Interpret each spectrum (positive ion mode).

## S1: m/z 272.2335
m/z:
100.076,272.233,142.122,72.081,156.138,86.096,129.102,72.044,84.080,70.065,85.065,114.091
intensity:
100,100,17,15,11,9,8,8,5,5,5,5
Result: C14H30N3O2+; most likely C14H29N3O2 as [M+H]+. No structure assigned. (p = 0.82). Elutes at 3.4 min.
Ranked candidates for C14H29N3O2 [M+H]+: CCCCC(=O)NCCCCNCCCNC(C)=O (in silico) 16% | CCCCC(=O)NCCCNCCCCNC(C)=O (in silico) 5% | something else 79%
Annotated peaks: 70.065: C4H8N+ | 72.044: C3H6NO+ | 72.081: C4H10N+ | 84.080: C5H10N+ (loss of C9H20N2O2) | 85.065: C5H9O+ (loss of C9H21N3O) | 86.096: C5H12N+ (loss of C9H18N2O2) | 100.076: C5H10NO+ (loss of C9H20N2O) | 114.091: C6H12NO+ (loss of C8H18N2O) | 129.102: C6H13N2O+ (loss of C8H17NO) | 142.122: C8H16NO+ (loss of C6H14N2O) | 156.138: C9H18NO+ (loss of C5H12N2O) | 272.233: C14H30N3O2+ precursor

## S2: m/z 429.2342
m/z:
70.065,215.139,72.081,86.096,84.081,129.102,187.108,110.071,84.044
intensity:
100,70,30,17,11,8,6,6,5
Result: C19H33N4O7+; most likely C19H32N4O7 as [M+H]+. No structure assigned. Likely class: Polypeptides. (p = 0.97). Elutes at 3.4 min.
Ranked candidates for C19H32N4O7 [M+H]+: CC(C)C(N)C(=O)NC(CC(=O)O)C(=O)N1CCCC1C(=O)NC(C(=O)O)C(C)C (in silico) 22% | something else 78%
Annotated peaks: 70.065: C4H8N+ | 72.081: C4H10N+ | 84.044: C4H6NO+ | 84.081: C5H10N+ | 86.096: C5H12N+ | 110.071: C5H8N3+ | 129.102: C6H13N2O+ | 187.108: C8H15N2O3+ | 215.139: C10H19N2O3+

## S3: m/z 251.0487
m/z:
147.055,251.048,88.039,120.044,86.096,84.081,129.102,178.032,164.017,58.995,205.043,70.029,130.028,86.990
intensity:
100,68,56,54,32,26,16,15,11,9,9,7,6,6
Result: C11H11N2O3S+; most likely C11H10N2O3S as [M+H]+. No structure assigned. (p = 0.96). Elutes at 3.5 min.
Ranked candidates for C11H10N2O3S [M+H]+: O=C(O)C1CSC2(N1)C(=O)Nc1ccccc12 26% | O=C(O)C1CSC2Nc3ccccc3C(=O)N21 (in silico) 9% | something else 65%
Annotated peaks: 58.995: C2H3S+ (loss of C9H8N2O3) | 70.029: C3H4NO+ (loss of C8H7NO2S) | 86.990: C3H3OS+ (loss of C8H8N2O2) | 88.039: C3H6NO2+ (loss of C8H5NOS) | 120.044: C7H6NO+ (loss of C4H5NO2S) | 147.055: C8H7N2O+ (loss of C3H4O2S) | 164.017: C8H6NOS+ (loss of C3H5NO2) | 178.032: C9H8NOS+ (loss of C2H3NO2) | 205.043: C10H9N2OS+ (loss of CH2O2) | 251.048: C11H11N2O3S+ precursor

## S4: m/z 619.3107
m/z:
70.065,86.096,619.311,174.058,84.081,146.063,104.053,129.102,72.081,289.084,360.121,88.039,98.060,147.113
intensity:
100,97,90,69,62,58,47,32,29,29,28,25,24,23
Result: C26H47N6O9S+; most likely C26H46N6O9S as [M+H]+. No structure assigned. (p = 0.96). Elutes at 3.9 min.
Ranked candidates for C26H46N6O9S [M+H]+: CCC(C)C(NC(=O)C(C)NC(=O)C(CC(=O)O)NC(=O)C(CCSC)NC(C)=O)C(=O)NC(CCCCN)C(=O)O (in silico) 15% | something else 85%
Annotated peaks: 70.065: C4H8N+ | 72.081: C4H10N+ | 84.081: C5H10N+ | 86.096: C5H12N+ | 88.039: C3H6NO2+ | 98.060: C5H8NO+ | 104.053: C4H10NS+ | 129.102: C6H13N2O+ | 146.063: C6H12NOS+ | 147.113: C6H15N2O2+ | 174.058: C7H12NO2S+ | 619.311: C26H47N6O9S+ precursor

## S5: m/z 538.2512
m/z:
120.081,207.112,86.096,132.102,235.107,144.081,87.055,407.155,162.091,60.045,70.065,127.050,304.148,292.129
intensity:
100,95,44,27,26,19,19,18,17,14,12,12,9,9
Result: C24H36N5O9+; most likely C24H35N5O9 as [M+H]+. No structure assigned. Likely class: Polypeptides. (p = 0.99). Elutes at 4.1 min.
Ranked candidates for C24H35N5O9 [M+H]+: CC(C)CC(NC(=O)C(CC(=O)O)NC(=O)CNC(=O)C(Cc1ccccc1)NC(=O)C(N)CO)C(=O)O (in silico) 10% | CCC(C)C(NC(=O)C(CC(=O)O)NC(=O)CNC(=O)C(Cc1ccccc1)NC(=O)C(N)CO)C(=O)O (in silico) 3% | something else 87%
Annotated peaks: 60.045: C2H6NO+ | 70.065: C4H8N+ | 86.096: C5H12N+ | 87.055: C3H7N2O+ | 120.081: C8H10N+ | 127.050: C5H7N2O2+ | 132.102: C6H14NO2+ | 144.081: C10H10N+ | 162.091: C10H12NO+ | 207.112: C11H15N2O2+ | 235.107: C12H15N2O3+ | 292.129: C14H18N3O4+ | 304.148: C7H22N5O8+ | 407.155: C18H23N4O7+ (loss of C6H13NO2)

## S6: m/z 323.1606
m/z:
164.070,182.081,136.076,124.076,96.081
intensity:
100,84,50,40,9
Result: Tentative composition C16H23N2O5+. (p = 0.51). Elutes at 4.1 min.
Annotated peaks: 96.081: C6H10N+ | 124.076: C7H10NO+ (loss of C9H13NO4) | 136.076: C8H10NO+ (loss of C8H13NO4) | 164.070: C9H10NO2+ (loss of C7H13NO3) | 182.081: C9H12NO3+ (loss of C7H11NO2)

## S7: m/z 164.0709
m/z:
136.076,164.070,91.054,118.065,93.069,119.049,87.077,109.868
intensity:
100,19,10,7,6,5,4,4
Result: The ion is C9H10NO2+. (p = 1.00). Elutes at 4.2 min.
Annotated peaks: 91.054: C7H7+ (loss of C2H3NO2) | 93.069: C7H9+ (loss of C2HNO2) | 118.065: C8H8N+ (loss of CH2O2) | 119.049: C8H7O+ (loss of CH3NO) | 136.076: C8H10NO+ (loss of CO) | 164.070: C9H10NO2+ precursor

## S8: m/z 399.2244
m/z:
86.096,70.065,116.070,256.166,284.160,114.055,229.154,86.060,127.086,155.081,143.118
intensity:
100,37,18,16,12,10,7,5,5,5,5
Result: C18H31N4O6+; most likely C18H30N4O6 as [M+H]+. No structure assigned. (p = 0.99). Elutes at 4.2 min.
Annotated peaks: 70.065: C4H8N+ | 86.060: C4H8NO+ | 86.096: C5H12N+ | 114.055: C5H8NO2+ | 116.070: C5H10NO2+ | 127.086: C6H11N2O+ | 143.118: C7H15N2O+ | 155.081: C7H11N2O2+ | 229.154: C11H21N2O3+ (loss of C7H10N2O3) | 256.166: C12H22N3O3+ (loss of C6H9NO3) | 284.160: C13H22N3O4+ (loss of C5H9NO2)

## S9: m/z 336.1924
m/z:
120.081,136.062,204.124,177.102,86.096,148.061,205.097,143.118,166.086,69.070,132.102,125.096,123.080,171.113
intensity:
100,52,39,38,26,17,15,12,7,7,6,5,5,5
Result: C17H26N3O4+; most likely C17H25N3O4 as [M+H]+. No structure assigned. (p = 0.94). Elutes at 4.3 min.
Ranked candidates for C17H25N3O4 [M+H]+: Gly-Leu-Phe, CC(C)CC(NC(=O)CN)C(=O)NC(Cc1ccccc1)C(=O)O 8% | Gly-Phe-Leu, CC(C)CC(NC(=O)C(Cc1ccccc1)NC(=O)CN)C(=O)O 4% | something else 88%
Annotated peaks: 69.070: C5H9+ | 86.096: C5H12N+ | 120.081: C8H10N+ | 123.080: C8H11O+ | 125.096: C8H13O+ | 132.102: C6H14NO2+ | 143.118: C7H15N2O+ (loss of C10H11NO3) | 166.086: C9H12NO2+ (loss of C8H14N2O2) | 171.113: C8H15N2O2+ (loss of C9H11NO2) | 177.102: C10H13N2O+ (loss of C7H13NO3) | 204.124: C12H16N2O+• | 205.097: C11H13N2O2+ (loss of C6H13NO2)

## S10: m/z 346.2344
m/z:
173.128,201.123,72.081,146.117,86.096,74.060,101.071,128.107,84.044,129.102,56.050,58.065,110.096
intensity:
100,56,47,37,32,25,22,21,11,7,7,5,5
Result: C16H32N3O5+; most likely C16H31N3O5 as [M+H]+. No structure assigned. Likely class: Polypeptides. (p = 0.98). Elutes at 4.3 min.
Annotated peaks: 56.050: C3H6N+ | 58.065: C3H8N+ | 72.081: C4H10N+ | 74.060: C3H8NO+ | 84.044: C4H6NO+ | 86.096: C5H12N+ | 101.071: C4H9N2O+ | 110.096: C7H12N+ | 128.107: C7H14NO+ | 129.102: C6H13N2O+ | 146.117: C7H16NO2+ | 173.128: C8H17N2O2+ (loss of C8H15NO3) | 201.123: C9H17N2O3+ (loss of C7H15NO2)

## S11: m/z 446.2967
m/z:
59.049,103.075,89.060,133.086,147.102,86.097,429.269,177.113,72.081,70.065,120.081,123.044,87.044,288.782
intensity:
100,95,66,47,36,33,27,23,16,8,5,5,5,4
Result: The ion is C19H44NO10+. (p = 1.00). Elutes at 4.4 min.
Annotated peaks: 59.049: C3H7O+ | 87.044: C4H7O2+ | 89.060: C4H9O2+ | 103.075: C5H11O2+ | 123.044: C7H7O2+ | 133.086: C6H13O3+ | 147.102: C7H15O3+ | 177.113: C8H17O4+ | 429.269: C19H41O10+ (loss of NH3)

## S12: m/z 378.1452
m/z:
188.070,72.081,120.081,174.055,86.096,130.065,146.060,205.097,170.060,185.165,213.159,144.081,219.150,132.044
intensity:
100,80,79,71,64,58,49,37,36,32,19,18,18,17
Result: C21H20N3O4+; most likely C21H19N3O4 as [M+H]+. No structure assigned. (p = 0.94). Elutes at 4.4 min.
Annotated peaks: 72.081: C4H10N+ | 86.096: C5H12N+ | 120.081: C8H10N+ | 130.065: C9H8N+ | 132.044: C8H6NO+ | 144.081: C10H10N+ | 146.060: C9H8NO+ | 170.060: C11H8NO+ | 174.055: C10H8NO2+ | 188.070: C11H10NO2+ (loss of C10H10N2O2) | 205.097: C11H13N2O2+ (loss of C10H7NO2)

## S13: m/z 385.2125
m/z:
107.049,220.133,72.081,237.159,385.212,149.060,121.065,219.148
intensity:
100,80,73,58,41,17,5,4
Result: The ion is C22H29N2O4+. (p = 0.92). Elutes at 4.4 min.
Annotated peaks: 72.081: C4H10N+ | 107.049: C7H7O+ | 121.065: C8H9O+ | 149.060: C9H9O2+ | 219.148: C13H19N2O+ (loss of C9H10O3) | 220.133: C13H18NO2+ (loss of C9H11NO2) | 237.159: C13H21N2O2+ (loss of C9H8O2) | 385.212: C22H29N2O4+ precursor

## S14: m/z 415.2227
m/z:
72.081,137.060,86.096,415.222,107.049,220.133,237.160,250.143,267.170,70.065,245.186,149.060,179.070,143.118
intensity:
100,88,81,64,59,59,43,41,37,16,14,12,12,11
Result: C23H31N2O5+; most likely C23H30N2O5 as [M+H]+. No structure assigned. Likely class: Phenols. (p = 0.96). Elutes at 4.5 min.
Ranked candidates for C23H30N2O5 [M+H]+: COc1cc(CCC(=O)NCCCCNC(=O)CCc2ccc(O)cc2)ccc1O (in silico) 21% | something else 79%
Annotated peaks: 70.065: C4H8N+ | 72.081: C4H10N+ | 86.096: C5H12N+ | 107.049: C7H7O+ | 137.060: C8H9O2+ | 143.118: C7H15N2O+ | 149.060: C9H9O2+ | 179.070: C10H11O3+ | 220.133: C13H18NO2+ (loss of C10H13NO3) | 237.160: C13H21N2O2+ (loss of C10H10O3) | 245.186: C12H25N2O3+ (loss of C11H6O2) | 250.143: C14H20NO3+ (loss of C9H11NO2) | 267.170: C14H23N2O3+ (loss of C9H8O2) | 415.222: C23H31N2O5+ precursor

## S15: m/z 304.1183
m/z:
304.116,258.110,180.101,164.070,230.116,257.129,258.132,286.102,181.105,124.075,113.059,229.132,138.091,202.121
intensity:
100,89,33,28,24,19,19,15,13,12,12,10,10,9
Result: Not annotated. Elutes at 4.6 min.

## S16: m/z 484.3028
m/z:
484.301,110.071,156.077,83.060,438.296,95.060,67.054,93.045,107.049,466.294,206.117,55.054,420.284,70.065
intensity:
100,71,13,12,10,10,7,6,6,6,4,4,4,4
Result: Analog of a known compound (CCCCCCCCCCCC(=O)NC(Cc1c[nH]cn1)C(=O)O); mass difference +146.0579, +C6H10O4. Formula C24H41N3O7, [M+H]+. The formula is firmer than the structure. Elutes at 4.6 min.
Annotated peaks: 67.054: C5H7+ | 83.060: C4H7N2+ | 93.045: C5H5N2+ | 95.060: C5H7N2+ | 110.071: C5H8N3+ | 156.077: C6H10N3O2+ | 438.296: C23H40N3O5+ (loss of CH2O2) | 484.301: C24H42N3O7+ precursor

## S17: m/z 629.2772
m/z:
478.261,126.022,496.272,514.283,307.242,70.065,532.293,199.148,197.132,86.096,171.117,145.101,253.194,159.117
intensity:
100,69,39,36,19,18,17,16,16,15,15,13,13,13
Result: C26H49N2O11S2+; most likely C26H45NO11S2 as [M+NH4]+. No structure assigned. Likely class: Steroids and steroid derivatives. (p = 0.92). Elutes at 4.8 min.
Annotated peaks: 70.065: C4H8N+ | 86.096: C5H12N+ | 126.022: C2H8NO3S+ | 145.101: C11H13+ | 159.117: C12H15+ | 171.117: C13H15+ | 197.132: C15H17+ | 199.148: C15H19+ | 253.194: C19H25+ | 496.272: C22H42NO11+ (loss of C4H7NS2) | 532.293: C26H46NO8S+ (loss of H3NO3S)

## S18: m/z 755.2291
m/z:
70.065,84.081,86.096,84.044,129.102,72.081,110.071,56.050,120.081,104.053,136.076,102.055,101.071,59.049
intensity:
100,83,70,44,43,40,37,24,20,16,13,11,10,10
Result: C24H43N4O23+ fits the precursor and fragments; [M+H]+ of C24H42N4O23. Structure not assigned. Elutes at 4.9 min.
Annotated peaks: 56.050: C3H6N+ | 59.049: C3H7O+ | 70.065: C4H8N+ | 72.081: C4H10N+ | 84.044: C4H6NO+ | 84.081: C5H10N+ | 86.096: C5H12N+ | 101.071: C4H9N2O+ | 102.055: C4H8NO2+ | 110.071: C5H8N3+ | 120.081: C8H10N+ | 129.102: C6H13N2O+ | 136.076: C8H10NO+

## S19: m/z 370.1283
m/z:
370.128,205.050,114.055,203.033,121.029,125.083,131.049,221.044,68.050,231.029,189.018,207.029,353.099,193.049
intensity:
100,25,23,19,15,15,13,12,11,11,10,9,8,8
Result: The ion is C20H20NO6+. (p = 0.98). Elutes at 4.9 min.
Annotated peaks: 68.050: C4H6N+ | 114.055: C5H8NO2+ | 121.029: C7H5O2+ | 131.049: C9H7O+ | 193.049: C10H9O4+ (loss of C10H11NO2) | 203.033: C11H7O4+ (loss of C9H13NO2) | 205.050: C11H9O4+ (loss of C9H11NO2) | 207.029: C10H7O5+ (loss of C10H13NO) | 221.044: C11H9O5+ (loss of C9H11NO) | 231.029: C12H7O5+ (loss of C8H13NO) | 370.128: C20H20NO6+ precursor

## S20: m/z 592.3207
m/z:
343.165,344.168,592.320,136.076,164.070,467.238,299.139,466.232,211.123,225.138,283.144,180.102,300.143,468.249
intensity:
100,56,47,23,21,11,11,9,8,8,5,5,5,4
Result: Unassigned. Elutes at 4.9 min.

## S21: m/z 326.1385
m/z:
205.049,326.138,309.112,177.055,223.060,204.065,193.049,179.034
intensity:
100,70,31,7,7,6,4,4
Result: The ion is C19H20NO4+. (p = 0.92). Elutes at 4.9 min.
Annotated peaks: 177.055: C10H9O3+ (loss of C9H11NO) | 179.034: C9H7O4+ (loss of C10H13N) | 193.049: C10H9O4+ (loss of C9H11N) | 204.065: C11H10NO3+ (loss of C8H10O) | 205.049: C11H9O4+ (loss of C8H11N) | 309.112: C19H17O4+ (loss of NH3) | 326.138: C19H20NO4+ precursor

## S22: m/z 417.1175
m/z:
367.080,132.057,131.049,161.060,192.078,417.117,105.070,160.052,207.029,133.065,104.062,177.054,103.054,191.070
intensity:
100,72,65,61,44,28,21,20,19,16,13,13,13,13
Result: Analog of Cleomiscosin A (COc1cc(C2Oc3c(OC)cc4ccc(=O)oc4c3OC2CO)ccc1O); mass difference +30.0106, +CH2O. That gives C21H20O9 ([M+H]+). The scaffold is a hypothesis. Elutes at 5.0 min.
Annotated peaks: 103.054: C8H7+ | 105.070: C8H9+ | 131.049: C9H7O+ | 132.057: C9H8O+• | 133.065: C9H9O+ | 160.052: C10H8O2+• | 161.060: C10H9O2+ | 177.054: C10H9O3+ | 191.070: C11H11O3+ | 192.078: C11H12O3+• | 207.029: C10H7O5+ | 367.080: C20H15O7+ (loss of CH6O2) | 417.117: C21H21O9+ precursor

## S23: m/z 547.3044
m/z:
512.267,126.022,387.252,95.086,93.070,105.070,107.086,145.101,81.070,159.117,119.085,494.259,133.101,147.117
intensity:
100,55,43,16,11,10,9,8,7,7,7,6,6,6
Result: Tentative composition C26H47N2O8S+. This ion alone may not settle the call. (p = 0.88). Elutes at 5.1 min.
Annotated peaks: 81.070: C6H9+ | 93.070: C7H9+ | 95.086: C7H11+ | 105.070: C8H9+ | 107.086: C8H11+ | 119.085: C9H11+ | 126.022: C2H8NO3S+ | 133.101: C10H13+ | 145.101: C11H13+ | 147.117: C11H15+ | 159.117: C12H15+ | 387.252: C24H35O4+ (loss of C2H12N2O4S) | 494.259: C26H40NO6S+ (loss of 2 H2O + NH3) | 512.267: C26H42NO7S+ (loss of H2O + NH3)

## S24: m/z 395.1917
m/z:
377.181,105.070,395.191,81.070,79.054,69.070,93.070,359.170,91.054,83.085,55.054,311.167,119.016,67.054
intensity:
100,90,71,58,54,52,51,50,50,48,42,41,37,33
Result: C17H31O10+ fits the precursor and fragments; [M+H]+ of C17H30O10. Structure not assigned. Elutes at 5.2 min.
Annotated peaks: 55.054: C4H7+ | 67.054: C5H7+ | 69.070: C5H9+ | 79.054: C6H7+ | 81.070: C6H9+ | 83.085: C6H11+ | 91.054: C7H7+ | 93.070: C7H9+ | 105.070: C8H9+ | 359.170: C17H27O8+ (loss of 2 H2O) | 377.181: C17H29O9+ (loss of H2O) | 395.191: C17H31O10+ precursor

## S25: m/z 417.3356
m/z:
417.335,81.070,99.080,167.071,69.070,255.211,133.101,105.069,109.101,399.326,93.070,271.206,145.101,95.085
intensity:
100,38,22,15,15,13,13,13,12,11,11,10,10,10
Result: Level 3: related to the [M+H-H2O]+ ion of Panaxatriol, CC1(C)CCCC(C)(C2CCC3(C)C2C(O)CC2C4(C)CCC(O)C(C)(C)C4C(O)CC23C)O1, with -C3H6 (-42.0470 Da). Ion formula C27H45O3+. Treat the relationship as a lead only. Elutes at 5.3 min.
Annotated peaks: 69.070: C5H9+ | 81.070: C6H9+ | 93.070: C7H9+ | 95.085: C7H11+ | 99.080: C6H11O+ | 105.069: C8H9+ | 109.101: C8H13+ | 133.101: C10H13+ | 145.101: C11H13+ | 399.326: C27H43O2+ (loss of H2O) | 417.335: C27H45O3+ precursor

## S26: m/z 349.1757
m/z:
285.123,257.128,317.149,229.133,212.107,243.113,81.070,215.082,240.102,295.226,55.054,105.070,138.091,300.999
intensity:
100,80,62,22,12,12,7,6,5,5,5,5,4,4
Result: C18H25N2O5+; most likely C18H24N2O5 as [M+H]+. No structure assigned. (p = 0.91). Elutes at 5.4 min.
Annotated peaks: 55.054: C4H7+ | 81.070: C6H9+ | 105.070: C8H9+ | 138.091: C8H12NO+ | 212.107: C14H14NO+ (loss of C4H11NO4) | 215.082: C12H11N2O2+ (loss of C6H14O3) | 229.133: C14H17N2O+ (loss of C4H8O4) | 240.102: C15H14NO2+ (loss of C3H11NO3) | 243.113: C14H15N2O2+ (loss of C4H10O3) | 257.128: C15H17N2O2+ (loss of C3H8O3) | 285.123: C16H17N2O3+ (loss of C2H8O2) | 317.149: C17H21N2O4+ (loss of CH4O)

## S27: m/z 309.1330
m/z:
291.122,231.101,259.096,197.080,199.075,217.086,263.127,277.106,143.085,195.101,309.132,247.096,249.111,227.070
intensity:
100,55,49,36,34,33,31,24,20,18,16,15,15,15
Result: C16H21O6+; most likely C16H20O6 as [M+H]+. No structure assigned. Likely class: Prenol lipids. (p = 0.93). Elutes at 5.7 min.
Ranked candidates for C16H20O6 [M+H]+: COC1=C(OC)C(=O)C(CCC2(C)CCC(=O)O2)=C(C)C1=O 30% | COC1=C(OC)C(=O)C(CC=C(C)CCC(=O)O)=C(C)C1=O 17% | COCC12C(=O)C(OC)=CC(=O)C1CC=C(C)C2CC(=O)O 9% | C=CCC1=C(C(C)(C)CC(=O)O)C(=O)C(OC)=C(OC)C1=O 4% | something else 40%
Annotated peaks: 143.085: C11H11+ (loss of C5H10O6) | 195.101: C11H15O3+ (loss of C5H6O3) | 197.080: C10H13O4+ (loss of C6H8O2) | 199.075: C13H11O2+ (loss of C3H10O4) | 217.086: C13H13O3+ (loss of C3H8O3) | 227.070: C14H11O3+ (loss of C2H10O3) | 231.101: C14H15O3+ (loss of C2H6O3) | 247.096: C14H15O4+ (loss of C2H6O2) | 249.111: C14H17O4+ (loss of C2H4O2) | 259.096: C15H15O4+ (loss of CH6O2) | 263.127: C15H19O4+ (loss of CH2O2) | 277.106: C15H17O5+ (loss of CH4O) | 291.122: C16H19O5+ (loss of H2O) | 309.132: C16H21O6+ precursor

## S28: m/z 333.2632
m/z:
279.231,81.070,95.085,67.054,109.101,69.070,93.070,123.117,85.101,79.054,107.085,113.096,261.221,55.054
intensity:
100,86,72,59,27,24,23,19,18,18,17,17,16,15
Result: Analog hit: FA 18:1;O2 | [M+H]+ | delta +18.0106 | +H2O. Ion formula C18H37O5+. Suggests water added: a hydrated form, or a less dehydrated ion of the same compound. Treat the relationship as a lead only. Elutes at 5.8 min.
Annotated peaks: 55.054: C4H7+ | 67.054: C5H7+ | 69.070: C5H9+ | 79.054: C6H7+ | 81.070: C6H9+ | 85.101: C6H13+ | 93.070: C7H9+ | 95.085: C7H11+ | 107.085: C8H11+ | 109.101: C8H13+ | 113.096: C7H13O+ | 123.117: C9H15+ | 261.221: C18H29O+ (loss of H8O4) | 279.231: C18H31O2+ (loss of 3 H2O)

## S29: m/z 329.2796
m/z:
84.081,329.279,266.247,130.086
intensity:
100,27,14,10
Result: [M+H]+ of Lauroyl Lysine (C18H36N2O3); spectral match. CCCCCCCCCCCC(=O)NCCCCC(N)C(=O)O Alternative with the same formula: Lys-C12:0. Elutes at 6.0 min.
Annotated peaks: 84.081: C5H10N+ | 130.086: C6H12NO2+ (loss of C12H25NO) | 266.247: C17H32NO+ (loss of CH5NO2) | 329.279: C18H37N2O3+ precursor

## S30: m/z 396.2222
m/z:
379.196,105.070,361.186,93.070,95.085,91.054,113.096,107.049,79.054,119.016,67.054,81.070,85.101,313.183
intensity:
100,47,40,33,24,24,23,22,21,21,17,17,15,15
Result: Best formula C17H30O9 as [M+NH4]+; not identified further. Elutes at 6.5 min.
Annotated peaks: 67.054: C5H7+ | 79.054: C6H7+ | 81.070: C6H9+ | 85.101: C6H13+ | 91.054: C7H7+ | 93.070: C7H9+ | 95.085: C7H11+ | 105.070: C8H9+ | 107.049: C7H7O+ | 113.096: C7H13O+ | 361.186: C17H29O8+ (loss of H2O + NH3) | 379.196: C17H31O9+ (loss of NH3)

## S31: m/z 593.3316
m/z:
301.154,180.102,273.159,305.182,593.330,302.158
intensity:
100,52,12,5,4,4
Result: The ion is C33H45N4O6+. Likely class: Tetrapyrroles and derivatives. (p = 0.92). Elutes at 7.4 min.
Annotated peaks: 180.102: C10H14NO2+ | 273.159: C16H21N2O2+ | 301.154: C17H21N2O3+ | 305.182: C12H25N4O5+ | 593.330: C33H45N4O6+ precursor

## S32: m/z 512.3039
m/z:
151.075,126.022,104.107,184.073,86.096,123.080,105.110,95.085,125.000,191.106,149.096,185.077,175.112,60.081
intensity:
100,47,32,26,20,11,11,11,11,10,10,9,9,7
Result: C27H46NO6S+; most likely C27H45NO6S as [M+H]+. No structure assigned. (p = 0.95). Elutes at 7.9 min.
Ranked candidates for C27H45NO6S [M+H]+: Cc1c(O)cc2c(c1C)OC(C)(CCCC(C)CCCC(C)CCC(=O)NCCS(=O)(=O)O)CC2 (in silico) 13% | something else 87%
Annotated peaks: 60.081: C3H10N+ | 86.096: C5H12N+ | 95.085: C7H11+ | 104.107: C5H14NO+ | 123.080: C8H11O+ | 126.022: C2H8NO3S+ | 149.096: C10H13O+ | 151.075: C9H11O2+ | 175.112: C12H15O+ | 184.073: C9H12O4+• | 191.106: C12H15O2+

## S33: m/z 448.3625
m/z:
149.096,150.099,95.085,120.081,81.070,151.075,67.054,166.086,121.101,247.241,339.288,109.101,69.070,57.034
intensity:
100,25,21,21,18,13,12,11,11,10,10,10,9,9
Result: The ion is C24H50NO6+. Likely class: Glycerolipids. (p = 0.96). Elutes at 8.0 min.
Annotated peaks: 57.034: C3H5O+ | 67.054: C5H7+ | 69.070: C5H9+ | 81.070: C6H9+ | 95.085: C7H11+ | 109.101: C8H13+ | 121.101: C9H13+ | 149.096: C10H13O+ | 151.075: C9H11O2+ | 166.086: C9H12NO2+ | 339.288: C21H39O3+ (loss of C3H11NO3)

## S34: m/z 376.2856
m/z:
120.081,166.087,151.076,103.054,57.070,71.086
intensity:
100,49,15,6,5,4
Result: [M+H]+ of N-Tetradecanoylphenylalanine (C23H37NO3); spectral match. CCCCCCCCCCCCCC(=O)NC(Cc1ccccc1)C(=O)O The spectrum does not place double bonds or branches. Elutes at 8.4 min.
Annotated peaks: 57.070: C4H9+ | 71.086: C5H11+ | 103.054: C8H7+ | 120.081: C8H10N+ | 166.087: C9H12NO2+

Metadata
Organism: Mus musculus
Instrument: Q Exactive
Dataset: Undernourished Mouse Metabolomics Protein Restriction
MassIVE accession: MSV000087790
